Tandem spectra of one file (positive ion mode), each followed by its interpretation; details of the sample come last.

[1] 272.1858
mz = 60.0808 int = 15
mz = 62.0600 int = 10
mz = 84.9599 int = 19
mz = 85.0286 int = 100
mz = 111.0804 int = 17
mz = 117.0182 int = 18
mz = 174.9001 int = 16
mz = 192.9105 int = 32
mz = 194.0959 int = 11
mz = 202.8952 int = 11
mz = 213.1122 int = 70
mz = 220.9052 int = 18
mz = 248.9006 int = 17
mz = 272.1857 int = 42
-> CAR 7:1, C14H25NO4, [M+H]+; acylcarnitine by its class-specific fragments. Energy setting: 25.

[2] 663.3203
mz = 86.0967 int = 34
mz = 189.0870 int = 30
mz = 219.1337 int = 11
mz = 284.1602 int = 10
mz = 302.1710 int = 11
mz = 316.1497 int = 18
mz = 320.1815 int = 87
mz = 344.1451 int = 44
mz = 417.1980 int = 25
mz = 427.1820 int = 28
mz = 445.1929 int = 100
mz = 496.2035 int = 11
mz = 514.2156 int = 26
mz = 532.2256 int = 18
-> C27H47N6O13+; most likely C27H46N6O13 as [M+H]+. No structure assigned. Energy setting: 20.

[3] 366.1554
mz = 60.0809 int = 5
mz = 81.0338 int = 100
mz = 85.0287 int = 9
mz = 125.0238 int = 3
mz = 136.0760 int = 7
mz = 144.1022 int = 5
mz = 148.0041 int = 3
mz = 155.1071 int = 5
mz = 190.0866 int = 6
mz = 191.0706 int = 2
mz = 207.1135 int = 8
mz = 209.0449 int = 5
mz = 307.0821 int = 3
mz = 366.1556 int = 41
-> Ion formula C18H24NO7+; adduct and structure open. Energy setting: 25.

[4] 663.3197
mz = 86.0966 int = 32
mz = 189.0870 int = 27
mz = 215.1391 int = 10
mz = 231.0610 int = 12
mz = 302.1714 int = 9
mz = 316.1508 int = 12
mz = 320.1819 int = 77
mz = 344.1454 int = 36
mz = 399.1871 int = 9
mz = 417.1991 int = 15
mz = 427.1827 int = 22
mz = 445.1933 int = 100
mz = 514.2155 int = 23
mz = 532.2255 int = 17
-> C27H47N6O13+; most likely C27H46N6O13 as [M+H]+. No structure assigned. Energy setting: 20.

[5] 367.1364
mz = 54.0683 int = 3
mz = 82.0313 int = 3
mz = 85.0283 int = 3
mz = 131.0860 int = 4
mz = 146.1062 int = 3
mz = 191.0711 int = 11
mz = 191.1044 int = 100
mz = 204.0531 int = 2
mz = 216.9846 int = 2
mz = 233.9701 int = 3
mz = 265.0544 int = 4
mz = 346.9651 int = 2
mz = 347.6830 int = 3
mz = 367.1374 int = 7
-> C16H24NaO8+; most likely C16H24O8 as [M+Na]+. No structure assigned. This ion alone may not settle the call. Energy setting: 40.

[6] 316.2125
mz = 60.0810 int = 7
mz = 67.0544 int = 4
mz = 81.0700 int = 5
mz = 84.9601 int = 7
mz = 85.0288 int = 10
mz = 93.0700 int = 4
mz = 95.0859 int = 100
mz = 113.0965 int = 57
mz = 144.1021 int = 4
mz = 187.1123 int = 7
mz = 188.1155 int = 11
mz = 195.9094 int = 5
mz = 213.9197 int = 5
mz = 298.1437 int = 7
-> Ion formula C16H30NO5+; adduct and structure open. Energy setting: 40.

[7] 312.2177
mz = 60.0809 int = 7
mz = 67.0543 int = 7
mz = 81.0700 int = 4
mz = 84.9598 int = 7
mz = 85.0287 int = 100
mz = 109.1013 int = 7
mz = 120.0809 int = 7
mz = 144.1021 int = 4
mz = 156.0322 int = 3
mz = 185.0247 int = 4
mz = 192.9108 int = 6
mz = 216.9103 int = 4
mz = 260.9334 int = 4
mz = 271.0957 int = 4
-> Ion formula C17H30NO4+; adduct and structure open. Class: Fatty Acyls. Energy setting: 40.

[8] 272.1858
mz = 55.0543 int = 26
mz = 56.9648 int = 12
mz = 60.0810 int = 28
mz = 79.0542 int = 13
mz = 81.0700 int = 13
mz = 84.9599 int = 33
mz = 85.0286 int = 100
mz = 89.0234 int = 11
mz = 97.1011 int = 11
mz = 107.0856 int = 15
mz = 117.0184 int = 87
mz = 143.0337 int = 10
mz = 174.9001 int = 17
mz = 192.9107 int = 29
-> Fragments are those of a acylcarnitine. Mass fits CAR 7:1, C14H25NO4, as [M+H]+. Energy setting: 40.

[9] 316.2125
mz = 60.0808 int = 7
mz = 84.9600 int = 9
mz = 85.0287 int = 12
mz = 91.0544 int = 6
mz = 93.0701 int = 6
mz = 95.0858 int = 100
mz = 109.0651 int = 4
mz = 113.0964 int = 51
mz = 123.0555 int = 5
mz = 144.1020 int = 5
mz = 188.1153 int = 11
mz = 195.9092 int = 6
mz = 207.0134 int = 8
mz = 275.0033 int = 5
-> Ion formula C16H30NO5+; adduct and structure open. Energy setting: 40.

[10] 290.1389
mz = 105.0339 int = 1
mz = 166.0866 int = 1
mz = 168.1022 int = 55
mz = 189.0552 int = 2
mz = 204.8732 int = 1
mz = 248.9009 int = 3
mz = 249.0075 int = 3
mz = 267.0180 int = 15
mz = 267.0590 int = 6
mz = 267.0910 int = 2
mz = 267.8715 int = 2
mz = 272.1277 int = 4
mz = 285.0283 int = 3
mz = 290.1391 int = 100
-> C16H20NO4+; most likely C16H19NO4 as [M+H]+. No structure assigned. Class: Benzene and substituted derivatives. Energy setting: 20.
Structure candidates for C16H19NO4 [M+H]+, most likely first: Benzoylecgonine, CN1C2CCC1C(C(=O)O)C(OC(=O)c1ccccc1)C2 42% | Norcocaine, COC(=O)C1C2CCC(CC1OC(=O)c1ccccc1)N2 5% | none of these 53%

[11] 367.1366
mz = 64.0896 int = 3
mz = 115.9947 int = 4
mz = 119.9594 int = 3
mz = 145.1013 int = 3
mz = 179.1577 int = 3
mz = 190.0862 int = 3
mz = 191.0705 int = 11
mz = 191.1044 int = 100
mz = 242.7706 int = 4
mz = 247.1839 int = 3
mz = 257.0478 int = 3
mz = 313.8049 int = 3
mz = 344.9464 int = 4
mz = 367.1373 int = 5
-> C16H24NaO8+; most likely C16H24O8 as [M+Na]+. No structure assigned. This ion alone may not settle the call. Energy setting: 40.

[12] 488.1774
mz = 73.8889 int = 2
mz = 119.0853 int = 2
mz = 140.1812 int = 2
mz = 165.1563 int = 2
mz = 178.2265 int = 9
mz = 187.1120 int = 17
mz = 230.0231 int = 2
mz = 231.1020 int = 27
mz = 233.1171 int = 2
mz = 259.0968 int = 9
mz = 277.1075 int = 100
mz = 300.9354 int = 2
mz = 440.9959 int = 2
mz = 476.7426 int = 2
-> C21H30NO12+; most likely C21H26O12 as [M+NH4]+. No structure assigned. Energy setting: 30.

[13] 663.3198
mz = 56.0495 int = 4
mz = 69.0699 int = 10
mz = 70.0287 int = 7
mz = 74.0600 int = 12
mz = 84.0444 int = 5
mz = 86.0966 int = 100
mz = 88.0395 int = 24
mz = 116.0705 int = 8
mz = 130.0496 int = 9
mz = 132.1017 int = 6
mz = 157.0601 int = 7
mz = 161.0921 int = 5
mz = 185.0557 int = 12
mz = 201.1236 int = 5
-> Ion formula C27H47N6O13+; adduct and structure open. Energy setting: 60.

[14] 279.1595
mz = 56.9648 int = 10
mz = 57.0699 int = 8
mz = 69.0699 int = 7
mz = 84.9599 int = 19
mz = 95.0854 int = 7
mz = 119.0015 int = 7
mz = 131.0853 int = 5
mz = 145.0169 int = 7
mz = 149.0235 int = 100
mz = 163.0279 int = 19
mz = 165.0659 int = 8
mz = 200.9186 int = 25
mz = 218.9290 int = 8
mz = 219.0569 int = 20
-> C16H23O4+; most likely C16H22O4 as [M+H]+. No structure assigned. Class: Benzene and substituted derivatives. Energy setting: 40.
Structure candidates for C16H22O4 [M+H]+, most likely first: Dibutyl phthalate, CCCCOC(=O)c1ccccc1C(=O)OCCCC 32% | Diisobutyl phthalate, CC(C)COC(=O)c1ccccc1C(=O)OCC(C)C 11% | O=C1CCC2(CC1)OOC1(O2)C2CC3CC(C2)CC1C3 6% | Butyl isobutyl phthalate, CCCCOC(=O)c1ccccc1C(=O)OCC(C)C 4% | Octyl hydrogen phthalate, CCCCCCCCOC(=O)c1ccccc1C(=O)O 3% | none of these 44%

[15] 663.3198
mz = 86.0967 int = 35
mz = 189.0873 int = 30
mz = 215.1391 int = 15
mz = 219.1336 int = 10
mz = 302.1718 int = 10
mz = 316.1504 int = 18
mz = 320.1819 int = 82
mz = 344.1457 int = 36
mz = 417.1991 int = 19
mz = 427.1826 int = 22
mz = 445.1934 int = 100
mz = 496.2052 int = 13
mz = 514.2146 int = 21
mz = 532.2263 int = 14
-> C27H47N6O13+; most likely C27H46N6O13 as [M+H]+. No structure assigned. Energy setting: 20.

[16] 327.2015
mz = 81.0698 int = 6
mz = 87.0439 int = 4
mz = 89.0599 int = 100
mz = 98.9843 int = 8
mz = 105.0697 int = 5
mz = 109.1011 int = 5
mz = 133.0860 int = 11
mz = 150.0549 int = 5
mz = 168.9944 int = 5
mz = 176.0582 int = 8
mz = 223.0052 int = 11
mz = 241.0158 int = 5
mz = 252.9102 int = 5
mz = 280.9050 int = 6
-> heptaethylene glycol, OCCOCCOCCOCCOCCOCCOCCO; C14H30O8, [M+H]+. No standard was run. Class: Organooxygen compounds. Energy setting: 40.
Structure candidates for C14H30O8 [M+H]+, most likely first: heptaethylene glycol, OCCOCCOCCOCCOCCOCCOCCO 92% | none of these 8%

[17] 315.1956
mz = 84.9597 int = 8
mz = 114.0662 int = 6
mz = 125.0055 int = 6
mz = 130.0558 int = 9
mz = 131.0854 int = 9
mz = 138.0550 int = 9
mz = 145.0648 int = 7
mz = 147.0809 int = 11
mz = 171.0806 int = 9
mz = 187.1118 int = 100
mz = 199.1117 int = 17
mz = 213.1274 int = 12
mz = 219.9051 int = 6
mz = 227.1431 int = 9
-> Level 3: C20H26O3 | [M+H]+ | 1,4a-dimethyl-9-oxo-7-propan-2-yl-3,4,10,10a-tetrahydro-2H-phenanthrene-1-carboxylic acid or isomer | CC(C)c1ccc2c(c1)C(=O)CC1C(C)(C(=O)O)CCCC21C. Energy setting: 40.

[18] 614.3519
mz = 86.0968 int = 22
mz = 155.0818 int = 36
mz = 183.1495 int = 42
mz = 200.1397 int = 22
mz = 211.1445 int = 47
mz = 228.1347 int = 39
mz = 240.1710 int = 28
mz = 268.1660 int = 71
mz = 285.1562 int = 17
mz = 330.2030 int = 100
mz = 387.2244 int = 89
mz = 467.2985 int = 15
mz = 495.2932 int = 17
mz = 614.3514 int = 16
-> C27H48N7O9+; most likely C27H47N7O9 as [M+H]+. No structure assigned. Energy setting: 25.

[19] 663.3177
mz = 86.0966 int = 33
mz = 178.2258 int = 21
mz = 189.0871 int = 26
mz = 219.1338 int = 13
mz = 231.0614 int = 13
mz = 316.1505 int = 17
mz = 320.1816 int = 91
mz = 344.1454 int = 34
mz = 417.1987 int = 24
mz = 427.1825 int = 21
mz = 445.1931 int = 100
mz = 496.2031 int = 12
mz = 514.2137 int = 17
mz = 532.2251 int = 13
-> C27H47N6O13+; most likely C27H46N6O13 as [M+H]+. No structure assigned. Energy setting: 20.

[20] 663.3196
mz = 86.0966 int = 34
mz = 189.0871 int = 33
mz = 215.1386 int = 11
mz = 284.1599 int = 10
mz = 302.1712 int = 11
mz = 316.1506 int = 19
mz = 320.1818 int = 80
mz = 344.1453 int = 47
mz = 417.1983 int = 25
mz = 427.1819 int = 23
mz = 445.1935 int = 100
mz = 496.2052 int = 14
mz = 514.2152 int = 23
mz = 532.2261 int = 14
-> C27H47N6O13+; most likely C27H46N6O13 as [M+H]+. No structure assigned. Energy setting: 20.

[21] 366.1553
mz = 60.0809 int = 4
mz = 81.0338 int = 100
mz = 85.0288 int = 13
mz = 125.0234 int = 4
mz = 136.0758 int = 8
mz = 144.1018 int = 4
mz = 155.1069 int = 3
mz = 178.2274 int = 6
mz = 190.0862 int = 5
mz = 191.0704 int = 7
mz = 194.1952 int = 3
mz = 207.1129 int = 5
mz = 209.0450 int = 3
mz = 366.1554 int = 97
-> Ion formula C18H24NO7+; adduct and structure open. Energy setting: 25.

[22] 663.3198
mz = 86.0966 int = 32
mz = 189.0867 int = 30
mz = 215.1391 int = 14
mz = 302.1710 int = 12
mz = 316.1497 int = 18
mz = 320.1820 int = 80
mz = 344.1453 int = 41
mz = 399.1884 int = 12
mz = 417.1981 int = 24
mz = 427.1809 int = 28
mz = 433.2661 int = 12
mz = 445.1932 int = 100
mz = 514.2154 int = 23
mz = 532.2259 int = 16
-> C27H47N6O13+; most likely C27H46N6O13 as [M+H]+. No structure assigned. Energy setting: 20.

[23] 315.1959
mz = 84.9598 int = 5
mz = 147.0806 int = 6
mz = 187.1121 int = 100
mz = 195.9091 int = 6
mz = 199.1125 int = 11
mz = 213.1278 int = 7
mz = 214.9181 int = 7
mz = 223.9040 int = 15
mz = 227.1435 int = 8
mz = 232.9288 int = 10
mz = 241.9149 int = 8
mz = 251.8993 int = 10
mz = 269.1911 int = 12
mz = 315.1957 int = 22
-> C20H27O3+; most likely C20H26O3 as [M+H]+. No structure assigned. Class: Prenol lipids. Energy setting: 30.
Structure candidates for C20H26O3 [M+H]+, most likely first: CC(C)c1ccc2c(c1)C(=O)CC1C(C)(C(=O)O)CCCC21C 34% | CC(C)c1ccc2c(c1)C(=O)CC1C(C)(OC=O)CCCC21C 4% | none of these 62%

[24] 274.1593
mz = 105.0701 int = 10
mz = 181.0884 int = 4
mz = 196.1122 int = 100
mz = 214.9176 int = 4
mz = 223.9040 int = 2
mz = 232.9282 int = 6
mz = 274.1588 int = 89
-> C20H20N+; most likely C20H19N as [M+H]+. No structure assigned. Class: Benzene and substituted derivatives. Energy setting: 20.
Structure candidates for C20H19N [M+H]+, most likely first: N-phenyl-2-(1-phenylethyl)aniline, CC(c1ccccc1)c1ccccc1Nc1ccccc1 40% | CC(c1ccccc1)c1cccc(-c2ccccc2)c1N (in silico) 7% | none of these 53%

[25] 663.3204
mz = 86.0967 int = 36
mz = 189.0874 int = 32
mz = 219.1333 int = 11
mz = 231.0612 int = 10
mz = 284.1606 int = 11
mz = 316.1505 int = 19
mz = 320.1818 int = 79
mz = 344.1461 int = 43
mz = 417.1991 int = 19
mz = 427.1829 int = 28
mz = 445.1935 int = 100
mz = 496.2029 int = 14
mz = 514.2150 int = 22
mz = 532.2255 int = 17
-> C27H47N6O13+; most likely C27H46N6O13 as [M+H]+. No structure assigned. Energy setting: 20.

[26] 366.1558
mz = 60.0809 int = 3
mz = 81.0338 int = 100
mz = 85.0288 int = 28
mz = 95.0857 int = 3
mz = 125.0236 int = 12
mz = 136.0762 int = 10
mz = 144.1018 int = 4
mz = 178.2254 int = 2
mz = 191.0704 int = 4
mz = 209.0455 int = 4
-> Ion formula C18H24NO7+; adduct and structure open. Energy setting: 40.

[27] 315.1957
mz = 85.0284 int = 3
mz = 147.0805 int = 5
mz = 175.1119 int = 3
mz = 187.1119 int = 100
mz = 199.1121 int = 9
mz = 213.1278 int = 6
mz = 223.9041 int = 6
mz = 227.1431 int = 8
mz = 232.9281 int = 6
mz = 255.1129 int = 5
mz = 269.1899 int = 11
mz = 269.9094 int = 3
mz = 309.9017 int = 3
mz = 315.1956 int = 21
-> C20H27O3+; most likely C20H26O3 as [M+H]+. No structure assigned. Class: Prenol lipids. Energy setting: 30.
Structure candidates for C20H26O3 [M+H]+, most likely first: CC(C)c1ccc2c(c1)C(=O)CC1C(C)(C(=O)O)CCCC21C 34% | CC(C)c1ccc2c(c1)C(=O)CC1C(C)(OC=O)CCCC21C 4% | none of these 62%

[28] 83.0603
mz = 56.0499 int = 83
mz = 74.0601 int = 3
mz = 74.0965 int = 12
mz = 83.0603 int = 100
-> C4H7N2+; most likely C4H6N2 as [M+H]+. No structure assigned. Energy setting: 40.
Structure candidates for C4H6N2 [M+H]+, most likely first: Fomepizole, Cc1cn[nH]c1 44% | 4-methylimidazole, Cc1cnc[nH]1 4% | none of these 52%

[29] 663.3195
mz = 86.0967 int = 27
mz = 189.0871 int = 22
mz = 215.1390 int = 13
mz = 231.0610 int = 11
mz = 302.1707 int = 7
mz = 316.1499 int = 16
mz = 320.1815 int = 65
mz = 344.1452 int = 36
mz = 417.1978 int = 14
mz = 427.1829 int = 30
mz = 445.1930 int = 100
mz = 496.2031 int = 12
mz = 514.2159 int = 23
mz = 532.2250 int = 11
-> C27H47N6O13+; most likely C27H46N6O13 as [M+H]+. No structure assigned. Energy setting: 20.

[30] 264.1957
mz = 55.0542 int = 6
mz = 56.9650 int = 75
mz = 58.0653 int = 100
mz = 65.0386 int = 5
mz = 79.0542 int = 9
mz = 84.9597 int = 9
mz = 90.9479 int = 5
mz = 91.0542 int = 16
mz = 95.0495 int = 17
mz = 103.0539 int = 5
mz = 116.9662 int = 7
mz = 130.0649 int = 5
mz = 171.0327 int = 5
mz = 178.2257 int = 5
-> C16H26NO2+; most likely C16H25NO2 as [M+H]+. No structure assigned. Energy setting: 80.
Structure candidates for C16H25NO2 [M+H]+, most likely first: Tramadol, COc1cccc(C2(O)CCCCC2CN(C)C)c1 28% | Desvenlafaxine, CN(C)CC(c1ccc(O)cc1)C1(O)CCCCC1 11% | CC1CCC(CN(C)C)C(O)(c2cccc(O)c2)C1 4% | none of these 57%

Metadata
Species named by the depositors: Homo sapiens
Dataset: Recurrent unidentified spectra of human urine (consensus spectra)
